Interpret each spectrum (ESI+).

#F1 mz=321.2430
[79.0546, 15] (C6H7+)
[81.0338, 12] (C5H5O+)
[81.0702, 24] (C6H9+)
[93.0701, 19] (C7H9+)
[95.0493, 22] (C6H7O+)
[95.0857, 15] (C7H11+)
[107.0857, 15] (C8H11+)
[109.1014, 13] (C8H13+)
[151.1121, 25] (C10H15O+)
[321.2431, 100] (precursor)
Assignment: The ion is C20H33O3+. Confidence 1.00. tR 6.2 min.

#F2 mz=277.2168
[79.0546, 32] (C6H7+)
[81.0702, 33] (C6H9+)
[93.0701, 64] (C7H9+)
[95.0857, 21] (C7H11+)
[105.0700, 20] (C8H9+)
[107.0857, 41] (C8H11+)
[121.1014, 22]
[135.1170, 21] (C10H15+)
[149.1327, 18] (C11H17+)
[277.2168, 100] (precursor)
Assignment: The ion is C18H29O2+. Confidence 1.00. tR 6.2 min.

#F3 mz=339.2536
[79.0546, 20] (C6H7+)
[81.0702, 34] (C6H9+)
[93.0701, 34] (C7H9+)
[95.0493, 25] (C6H7O+)
[95.0857, 25] (C7H11+)
[107.0857, 25] (C8H11+)
[133.1013, 22]
[151.1120, 30] (C10H15O+)
[277.2166, 50] (C18H29O2+ loss of C2H6O2)
[321.2431, 100] (C20H33O3+ loss of H2O)
Assignment: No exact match. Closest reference: FA 18:3;O ([M+H]+ 295.2268), shifted by +44.0262 (+C2H4O). 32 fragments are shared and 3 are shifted. Likely C20H34O4, observed as [M+H]+. The scaffold is a hypothesis. tR 6.2 min.

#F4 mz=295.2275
[79.0546, 44] (C6H7+)
[81.0702, 65] (C6H9+)
[93.0701, 71] (C7H9+)
[95.0858, 69] (C7H11+)
[105.0701, 47] (C8H9+)
[107.0857, 49] (C8H11+)
[109.0651, 42] (C7H9O+)
[123.0806, 59]
[277.2167, 100] (C18H29O2+ loss of H2O)
[295.2268, 74] (precursor)
Assignment: The ion is C18H31O3+. Confidence 1.00. tR 6.3 min.

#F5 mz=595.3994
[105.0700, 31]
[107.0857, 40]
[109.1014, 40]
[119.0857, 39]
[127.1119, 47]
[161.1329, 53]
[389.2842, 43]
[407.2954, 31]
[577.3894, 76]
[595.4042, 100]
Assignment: Unknown. tR 6.3 min.

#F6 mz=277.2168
[79.0546, 36] (C6H7+)
[81.0702, 35] (C6H9+)
[93.0701, 61] (C7H9+)
[95.0857, 27] (C7H11+)
[105.0701, 22] (C8H9+)
[107.0857, 37] (C8H11+)
[121.1013, 23]
[135.1171, 23] (C10H15+)
[147.1171, 20] (C11H15+)
[277.2167, 100] (precursor)
Assignment: The ion is C18H29O2+. Confidence 1.00. tR 6.3 min.

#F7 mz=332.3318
[91.0544, 5] (C7H7+)
[117.0701, 2]
[119.0857, 100] (C9H11+)
[212.2376, 14] (C14H30N+)
[214.2532, 3]
[332.3318, 43] (precursor)
Assignment: The ion is C23H42N+. Class: Benzene and substituted derivatives. Confidence 1.00. tR 6.3 min.

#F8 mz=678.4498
[86.0967, 16] (C5H12N+)
[89.0600, 17]
[95.0856, 7] (C7H11+)
[107.0857, 9] (C8H11+)
[109.1013, 7] (C8H13+)
[119.0855, 7] (C9H11+)
[121.0651, 6] (C8H9O+)
[133.0862, 9]
[184.0736, 100] (C5H15NO4P+)
[678.4532, 11] (precursor)
Assignment: Lipid: PC O-30:7 (C38H64NO7P, [M+H]+). tR 6.4 min.

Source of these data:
Source given for the study: Homo sapiens
Instrument: Q Exactive
Extract: ethanol
Setting: house
Material: surface swab
Study: Homechem LCMS data
Keywords: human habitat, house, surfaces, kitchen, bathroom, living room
